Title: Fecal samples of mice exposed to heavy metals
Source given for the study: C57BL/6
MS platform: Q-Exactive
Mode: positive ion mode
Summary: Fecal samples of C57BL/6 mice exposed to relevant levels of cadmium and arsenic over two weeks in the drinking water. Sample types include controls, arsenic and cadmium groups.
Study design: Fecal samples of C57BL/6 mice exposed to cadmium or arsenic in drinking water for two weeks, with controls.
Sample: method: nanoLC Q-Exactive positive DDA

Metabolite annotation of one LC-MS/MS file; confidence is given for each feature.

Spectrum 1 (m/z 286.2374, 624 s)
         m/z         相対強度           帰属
      70.066          102     C4H8N+
      81.071           19      C6H9+
      95.086           18     C7H11+
     109.065           22     C7H9O+
     110.072           19
     116.071           48  C5H10NO2+
     121.101           17     C9H13+
     127.076           26   C7H11O2+
     154.123           42   C9H16NO+
     161.060           37
     162.063           90
     180.074           24
     191.107           20
     204.075           21
     205.123           22
     233.118           17
     240.196           19 C14H26NO2+ loss of C2H6O
     250.217           30 C16H28NO+ loss of 2 H2O
     268.153           18
     268.228          422 C16H30NO2+ loss of H2O
     286.238          999  precursor
Annotation: Likely formula C16H31NO3 ([M+H]+, ion C16H32NO3+).

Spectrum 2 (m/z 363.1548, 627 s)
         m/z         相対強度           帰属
     135.081           57    C9H11O+
     152.071          245  C8H10NO2+
     166.087          344  C9H12NO2+
     194.082          999 C10H12NO3+
     251.047          121
     275.140          127 C15H19N2O3+ loss of C3H4O3
     303.135          134 C16H19N2O4+ loss of C2H4O2
     317.150           44 C17H21N2O4+ loss of CH2O2
     345.145           45 C18H21N2O5+ loss of H2O
Annotation: Ion formula probably C18H23N2O6+.

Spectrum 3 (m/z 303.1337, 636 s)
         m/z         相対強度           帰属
      81.071           35      C6H9+
      84.081          174    C5H10N+
      86.097          142    C5H12N+
      93.070           28      C7H9+
      95.086           39     C7H11+
      97.065           35     C6H9O+
     102.056          115   C4H8NO2+
     103.055           33      C8H7+
     107.050           39     C7H7O+
     107.086           26     C8H11+
     109.102           30     C8H13+
     121.102           33     C9H13+
     131.050           44     C9H7O+
     132.102           27  C6H14NO2+
     135.117           43    C10H15+
     137.060           25    C8H9O2+
     144.066           79  C6H10NO3+
     149.133           22
     155.082          165 C7H11N2O2+
     180.102           66 C10H14NO2+
     257.164           24
     303.135          999  precursor
Annotation: Ion formula probably C16H19N2O4+.

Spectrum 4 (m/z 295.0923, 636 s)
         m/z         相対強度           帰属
      70.030           70    C3H4NO+
      85.029           68    C4H5O2+
      88.040          464   C3H6NO2+
      94.066          563     C6H8N+
      99.081           82    C6H11O+
     100.076          727   C5H10NO+
     104.035          208   C3H6NO3+
     118.087           67
     120.081          330    C8H10N+
     130.050           80   C5H8NO3+
     137.060          138    C8H9O2+
     146.060          999    C9H8NO+
     151.112           92   C10H15O+
     156.029          106   C6H6NO4+
     164.016           78
     166.087          185  C9H12NO2+
     174.040          349   C6H8NO5+
     174.055          701  C10H8NO2+
     179.071           83  C10H11O3+
     192.066          147 C10H10NO3+
     202.035          171 C7H8NO6+ loss of C6H7N
     249.106           95
Annotation: Likely formula C13H14N2O6 ([M+H]+, ion C13H15N2O6+).

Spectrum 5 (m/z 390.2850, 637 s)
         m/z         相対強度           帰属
      86.061          136    C4H8NO+
     104.071          999  C4H10NO2+
     174.149          109  C9H20NO2+
     204.160           70 C10H22NO3+
Annotation: Formula only (level 4): C20H39NO6, [M+H]+.

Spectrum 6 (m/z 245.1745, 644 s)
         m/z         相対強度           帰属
      69.071           51
      81.071           68      C6H9+
      83.086          108     C6H11+
      86.097           41
      93.070           68      C7H9+
      95.086           84     C7H11+
     107.086          229     C8H11+
     109.102           94     C8H13+
     119.086           47
     121.101          194     C9H13+
     125.060           95    C7H9O2+
     135.117           68    C10H15+
     139.076          122
     153.091          171
     163.113           44 C11H15O+ loss of C2H10O3
     163.148          999 C12H19+ loss of CH6O4
     173.133           53
     181.110           41
     191.108           73
     191.143          223 C13H19O+ loss of 3 H2O
     209.154          766 C13H21O2+ loss of 2 H2O
     227.164          120 C13H23O3+ loss of H2O
Annotation: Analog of 3-hydroxylauric acid (CCCCCCCCCC(O)CC(=O)O); mass difference +27.9949, +CO. 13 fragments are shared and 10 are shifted. That gives C13H24O4 ([M+H]+). The scaffold is a hypothesis.

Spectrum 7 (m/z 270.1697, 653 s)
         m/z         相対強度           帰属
      70.066           67     C4H8N+
     116.071          113  C5H10NO2+
     234.149           56
     252.159          999 C14H22NO3+ loss of H2O
     270.170          517  precursor
Annotation: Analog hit: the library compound | CCCCCC(O)C=CCN1CCCC1C(=O)O | [M+H]+ | delta +13.9793 | +O -H2. (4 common, 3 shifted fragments) Likely C14H23NO4, observed as [M+H]+. Likely change: CH2 oxidized to a carbonyl. Treat the relationship as a lead only.

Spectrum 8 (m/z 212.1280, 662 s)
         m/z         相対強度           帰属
      67.055          114      C5H7+
      69.071           55      C5H9+
      76.040           50
      81.071          128      C6H9+
      93.070           49      C7H9+
      95.086           68     C7H11+
      99.081          160    C6H11O+
     107.086           69     C8H11+
     109.065           45     C7H9O+
     109.102          999     C8H13+
     133.101           50
     135.117           63
     137.096           49 C9H13O+ loss of C2H5NO2
     149.096           53
     153.091           44
     156.066          138 C7H10NO3+ loss of C4H8
     166.123          200 C10H16NO+ loss of CH2O2
     194.045           75
     194.117           56
     212.129          101  precursor
Annotation: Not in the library, but it fragments like FA 9:2 offset by +57.0215 = +C2H3NO. 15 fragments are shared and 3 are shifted. That gives C11H17NO3 ([M+H]+). The formula is firmer than the structure.

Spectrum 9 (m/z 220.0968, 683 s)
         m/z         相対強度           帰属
      68.050           45     C4H6N+
      91.055           48      C7H7+
     105.034          224     C7H5O+
     105.070          231      C8H9+
     107.050           87     C7H7O+
     120.081           97    C8H10N+
     129.070           69 C10H9+ loss of C2H5NO3
     130.065          128 C9H8N+ loss of C3H6O3
     131.049           65 C9H7O+ loss of C3H7NO2
     146.097          165 C10H12N+ loss of C2H2O3
     156.081          108 C11H10N+ loss of CH2O2 + H2O
     174.092          999 C11H12NO+ loss of CH2O2
     174.156           58
     220.097          520  precursor
Annotation: Composition C12H14NO3+; not identified further. Likely class: Carboxylic acids and derivatives.

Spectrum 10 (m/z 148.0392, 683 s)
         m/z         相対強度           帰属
      59.050           10
      73.065           12
      84.045           44
      84.081           11
      91.054           15
      92.050           62 C6H6N+ loss of C2O2
      93.070           13
      95.050           29
     102.056           15
     105.070           17
     107.050           14
     119.086           32
     120.045          178 C7H6NO+ loss of CO
     120.089           17
     121.029           21 C7H5O2+ loss of HCN
     121.065           19
     129.070           11
     130.029           39
     130.050           15
     130.074           18
     131.049           14
     148.039          999  precursor
Annotation: Composition C8H6NO2+; not identified further.

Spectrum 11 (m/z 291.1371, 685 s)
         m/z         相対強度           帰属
      56.050           85     C3H6N+
      70.066          187     C4H8N+
      72.082          381    C4H10N+
      81.071          173      C6H9+
      86.097          999    C5H12N+
      93.071           78      C7H9+
      95.086          101     C7H11+
     104.053          467   C4H10NS+
     109.065          137     C7H9O+
     116.071          746  C5H10NO2+
     119.086           81     C9H11+
     120.081          144    C8H10N+
     121.065           84     C8H9O+
     130.066           94     C9H8N+
     132.102          411  C6H14NO2+
     135.081           94    C9H11O+
     146.060          343    C9H8NO+
     174.055          152
     188.071           78
     227.082           93
     245.129          274
     273.186           94
Annotation: Likely formula C12H22N2O4S ([M+H]+, ion C12H23N2O4S+).

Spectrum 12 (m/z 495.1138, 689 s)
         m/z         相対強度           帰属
     104.108          117
     105.034           79     C7H5O+
     181.050          999    C9H9O4+
     184.074          298  C9H12O4+•
     229.144           51
Annotation: Composition C22H23O13+; not identified further.
